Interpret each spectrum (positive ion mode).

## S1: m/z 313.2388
data = [(81.0710, 47, "C6H9+"), (83.0867, 41, "C6H11+"), (90.9777, 45), (95.0864, 63, "C7H11+"), (97.1022, 37, "C7H13+"), (109.1021, 53, "C8H13+"), (123.1179, 34, "C9H15+ loss of C9H18O4"), (137.1335, 26, "C10H17+ loss of C8H16O4"), (164.9217, 22), (182.9036, 33), (248.9015, 21), (271.2282, 100, "C16H31O3+ loss of C2H2O"), (277.2177, 45, "C18H29O2+ loss of 2 H2O"), (295.2266, 56)]
Interpretation: The ion is C18H33O4+. Observed at 14 s. Collision energy 25.

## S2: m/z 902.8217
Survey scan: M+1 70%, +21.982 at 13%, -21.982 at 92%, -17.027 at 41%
data = [(81.0706, 13, "C6H9+"), (135.1174, 13, "C10H15+"), (168.0372, 12), (230.7631, 18), (265.2525, 16), (407.4816, 11), (456.0828, 11), (472.5108, 11), (603.5375, 100, "C39H71O4+"), (631.2663, 12)]
Interpretation: Level 3: TG 54:3 | C57H104O6 | [M+NH4]+. Only the total of carbons and double bonds is known. Observed at 16 s. Collision energy 25.

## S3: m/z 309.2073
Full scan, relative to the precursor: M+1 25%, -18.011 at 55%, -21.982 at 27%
data = [(90.9774, 59), (95.0863, 17, "C7H11+"), (107.0857, 19, "C8H11+"), (165.0912, 36), (178.9456, 18), (193.1232, 37, "C12H17O2+ loss of C6H12O2"), (229.2388, 31), (245.1916, 46, "C17H25O+ loss of CH2O2 + H2O"), (263.2018, 28, "C17H27O2+ loss of CH2O2"), (273.1857, 39), (277.2164, 34), (291.1971, 100, "C18H27O3+ loss of H2O"), (291.2313, 24), (309.2065, 43, "precursor")]
Interpretation: The ion is C18H29O4+. Observed at 22 s. Collision energy 25.

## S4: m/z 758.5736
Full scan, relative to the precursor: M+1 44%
data = [(86.0974, 5, "C5H12N+"), (167.0560, 4), (184.0742, 100, "C5H15NO4P+"), (239.0964, 3), (299.0631, 12), (355.0724, 3), (359.0315, 6), (758.5713, 3, "precursor")]
Interpretation: Fragments are those of a phosphatidylcholine. Mass fits PC 34:2, C42H80NO8P, as [M+H]+. Sum composition; the individual chains are not resolved. Observed at 28 s. Collision energy 25.

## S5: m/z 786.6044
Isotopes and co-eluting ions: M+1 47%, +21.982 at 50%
data = [(184.0744, 100, "C5H15NO4P+"), (232.1152, 16), (410.1533, 16), (470.0031, 15), (647.7625, 15), (692.7605, 15)]
Interpretation: PC 36:2, C44H84NO8P, [M+H]+; phosphatidylcholine by its class-specific fragments. Sum composition; the individual chains are not resolved. Observed at 28 s. Collision energy 25.

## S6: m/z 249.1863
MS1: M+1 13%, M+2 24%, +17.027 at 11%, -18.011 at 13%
data = [(81.0708, 13, "C6H9+ loss of C10H16O2"), (93.0704, 14, "C7H9+ loss of C9H16O2"), (95.0866, 24, "C7H11+ loss of C9H14O2"), (107.0861, 17, "C8H11+ loss of C8H14O2"), (121.1021, 16, "C9H13+ loss of C7H12O2"), (133.1021, 16, "C10H13+ loss of C6H12O2"), (141.1279, 13, "C9H17O+ loss of C7H8O"), (147.1180, 13, "C11H15+ loss of C5H10O2"), (161.0966, 37, "C11H13O+ loss of C5H12O"), (165.1269, 14), (203.1803, 28, "C15H23+ loss of CH2O2"), (221.1917, 23, "C15H25O+ loss of CO"), (231.2112, 18), (249.1866, 100, "precursor")]
Interpretation: The ion is C16H25O2+. Observed at 35 s. Collision energy 25.

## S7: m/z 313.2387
data = [(81.0709, 55, "C6H9+"), (83.0866, 48, "C6H11+"), (90.9775, 73), (95.0864, 71, "C7H11+"), (97.1019, 48, "C7H13+"), (109.1023, 55, "C8H13+"), (111.1179, 35, "C8H15+"), (121.1018, 33, "C9H13+ loss of C9H20O4"), (123.1177, 46, "C9H15+ loss of C9H18O4"), (164.9217, 39), (182.9031, 38), (271.2282, 100, "C16H31O3+ loss of C2H2O"), (277.2172, 55), (295.2272, 70)]
Interpretation: The ion is C18H33O4+. Observed at 36 s. Collision energy 25.

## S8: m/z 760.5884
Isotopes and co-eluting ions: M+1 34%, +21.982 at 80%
data = [(159.0304, 8, "C6H7O5+"), (184.0743, 100, "C5H15NO4P+"), (271.0983, 8, "C16H15O4+"), (299.0626, 20), (300.0636, 9), (301.0598, 13), (328.6633, 7), (361.0222, 7)]
Interpretation: Level 3: PC 34:1 | C42H82NO8P | [M+H]+. Observed at 45 s. Collision energy 25.

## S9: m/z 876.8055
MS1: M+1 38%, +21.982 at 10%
data = [(81.0707, 8, "C6H9+"), (95.0865, 10, "C7H11+"), (97.1018, 6, "C7H13+"), (109.1021, 6, "C8H13+"), (110.9184, 4), (115.8708, 4), (121.1018, 4, "C9H13+"), (135.1169, 4), (218.8657, 5), (265.2531, 6), (547.1428, 4), (577.5213, 100), (602.5198, 5), (603.5372, 60, "C39H71O4+")]
Interpretation: Lipid: TG 52:2 (C55H102O6, [M+NH4]+). Observed at 46 s. Collision energy 25.

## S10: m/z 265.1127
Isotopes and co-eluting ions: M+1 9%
data = [(122.0720, 100, "C6H8N3+ loss of C6H9NOS"), (144.0484, 27, "C6H10NOS+ loss of C6H7N3"), (265.1123, 3, "precursor")]
Interpretation: The ion is C12H17N4OS+. Likely class: Diazines. Observed at 57 s. Collision energy 25.

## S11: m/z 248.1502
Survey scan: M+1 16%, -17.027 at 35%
data = [(84.9122, 2), (85.0293, 45, "C4H5O2+ loss of C7H17NO3"), (87.0450, 3, "C4H7O2+ loss of C7H15NO3"), (98.9849, 2), (103.0399, 9, "C4H7O3+ loss of C7H15NO2"), (144.1026, 2, "C7H14NO2+ loss of C4H8O3"), (145.0508, 3, "C6H9O4+ loss of C5H13NO"), (189.0765, 18, "C8H13O5+ loss of C3H9N"), (248.1501, 100, "precursor")]
Interpretation: Fragments are those of a acylcarnitine. Mass fits CAR 4:0;O, C11H21NO5, as [M+H]+. Only the carbons, unsaturation and extra oxygens of the chain are known. Observed at 61 s. Collision energy 25.

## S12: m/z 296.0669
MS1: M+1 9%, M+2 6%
data = [(86.0972, 13, "C5H12N+"), (104.1077, 100, "C5H14NO+ choline"), (236.9932, 51), (296.0667, 55, "precursor")]
Interpretation: Glycero-3-phosphocholine, C[N+](C)(C)CCOP(=O)([O-])OCC(O)CO; C8H20NO6P, [M+K]+. No standard was run. Likely class: Glycerophospholipids. Observed at 63 s. Collision energy 25.
Chance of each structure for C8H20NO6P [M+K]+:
Glycero-3-phosphocholine, C[N+](C)(C)CCOP(=O)([O-])OCC(O)CO, p=95%
none of these, p=5%

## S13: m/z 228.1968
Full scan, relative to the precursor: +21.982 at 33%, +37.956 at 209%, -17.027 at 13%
data = [(81.0707, 34, "C6H9+ loss of C7H17NO2"), (83.0864, 38, "C6H11+ loss of C7H15NO2"), (95.0864, 84, "C7H11+ loss of C6H15NO2"), (97.1021, 31, "C7H13+ loss of C6H13NO2"), (109.1019, 62, "C8H13+ loss of C5H13NO2"), (111.0812, 12, "C7H11O+ loss of C6H15NO"), (119.0862, 19, "C9H11+ loss of C4H15NO2"), (133.1017, 22, "C10H13+ loss of C3H13NO2"), (147.1176, 16, "C11H15+ loss of C2H11NO2"), (151.1486, 18, "C11H19+ loss of C2H7NO2"), (175.1488, 100, "C13H19+ loss of 2 H2O + NH3"), (193.1593, 49), (211.1701, 15, "C13H23O2+ loss of NH3"), (228.1974, 22, "precursor")]
Interpretation: The ion is C13H26NO2+. Likely class: Fatty Acyls. Observed at 66 s. Collision energy 25.

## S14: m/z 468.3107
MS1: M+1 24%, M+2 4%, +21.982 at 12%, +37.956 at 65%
data = [(86.0973, 6, "C5H12N+"), (104.1078, 59, "C5H14NO+"), (184.0741, 100, "C5H15NO4P+"), (450.2986, 12), (468.3111, 35, "precursor")]
Interpretation: Level 3: LPC 14:0 | C22H46NO7P | [M+H]+. Branching and the place of the chain on the backbone are not determined. Observed at 92 s. Collision energy 25.

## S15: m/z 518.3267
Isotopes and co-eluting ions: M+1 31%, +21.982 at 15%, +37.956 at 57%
data = [(86.0973, 5, "C5H12N+"), (104.1078, 33, "C5H14NO+"), (184.0741, 100, "C5H15NO4P+"), (500.3156, 6), (518.3264, 20, "precursor")]
Interpretation: lysophosphatidylcholine; LPC 18:3; C26H48NO7P; [M+H]+. Observed at 93 s. Collision energy 25.

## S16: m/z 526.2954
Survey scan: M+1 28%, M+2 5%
data = [(79.0552, 4, "C6H7+"), (81.0708, 4, "C6H9+"), (91.0551, 5, "C7H7+"), (93.0708, 7, "C7H9+"), (95.0864, 4), (105.0707, 4), (107.0863, 3), (119.0863, 4, "C9H11+"), (131.0861, 4), (133.1019, 3), (385.2750, 100)]
Interpretation: Fragments are those of a lysophosphatidylethanolamine. Mass fits LPE 22:6, C27H44NO7P, as [M+H]+. The chain is known only by its carbons and double bonds. Observed at 94 s. Collision energy 25.

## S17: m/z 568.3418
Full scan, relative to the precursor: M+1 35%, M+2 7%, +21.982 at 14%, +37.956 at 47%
data = [(86.0974, 4, "C5H12N+"), (104.1078, 9, "C5H14NO+"), (184.0741, 100, "C5H15NO4P+"), (568.3414, 6, "precursor")]
Interpretation: [M+H]+ of LPC 22:6, C30H50NO7P (rule-based lipid annotation). Observed at 97 s. Collision energy 25.

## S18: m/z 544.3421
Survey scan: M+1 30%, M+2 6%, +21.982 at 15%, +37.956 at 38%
data = [(86.0974, 3), (104.1078, 5, "C5H14NO+"), (184.0741, 100, "C5H15NO4P+"), (544.3412, 5, "precursor")]
Interpretation: LPC 20:4, C28H50NO7P, [M+H]+; lysophosphatidylcholine by its class-specific fragments. Observed at 98 s. Collision energy 25.

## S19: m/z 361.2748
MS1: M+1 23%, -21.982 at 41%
data = [(79.0550, 46, "C6H7+"), (81.0708, 64, "C6H9+"), (91.0551, 66, "C7H7+"), (93.0707, 52, "C7H9+"), (95.0865, 58, "C7H11+"), (105.0705, 37, "C8H9+"), (107.0864, 31, "C8H11+"), (119.0863, 58, "C9H11+"), (121.1018, 37, "C9H13+"), (129.0551, 42, "C6H9O3+"), (131.0862, 33, "C10H11+"), (133.1017, 48, "C10H13+"), (203.1805, 45, "C15H23+ loss of C8H14O3"), (361.2761, 100, "precursor")]
Interpretation: The ion is C23H37O3+. Observed at 99 s. Collision energy 25.

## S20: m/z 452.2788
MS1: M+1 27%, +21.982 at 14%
data = [(89.0605, 3), (133.0858, 4), (155.0114, 4), (227.1378, 5), (237.2228, 4, "C16H29O+"), (239.1509, 3), (280.2649, 5, "C18H34NO+ loss of C3H9O6P"), (311.2592, 100), (311.3012, 3)]
Interpretation: [M+H]+ of LPE 16:1, C21H42NO7P (rule-based lipid annotation). Observed at 100 s. Collision energy 25.

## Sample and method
Organism or sample type: Mus musculus
Instrument: Thermo Q Exactive Plus Orbitrap
Study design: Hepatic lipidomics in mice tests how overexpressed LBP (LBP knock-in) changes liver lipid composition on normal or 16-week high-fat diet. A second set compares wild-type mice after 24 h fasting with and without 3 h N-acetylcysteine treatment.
This injection: time: 16 weeks; genotype: wild type; treatment: normal diet; method: positive mode, reversed phase C18; material: liver
Data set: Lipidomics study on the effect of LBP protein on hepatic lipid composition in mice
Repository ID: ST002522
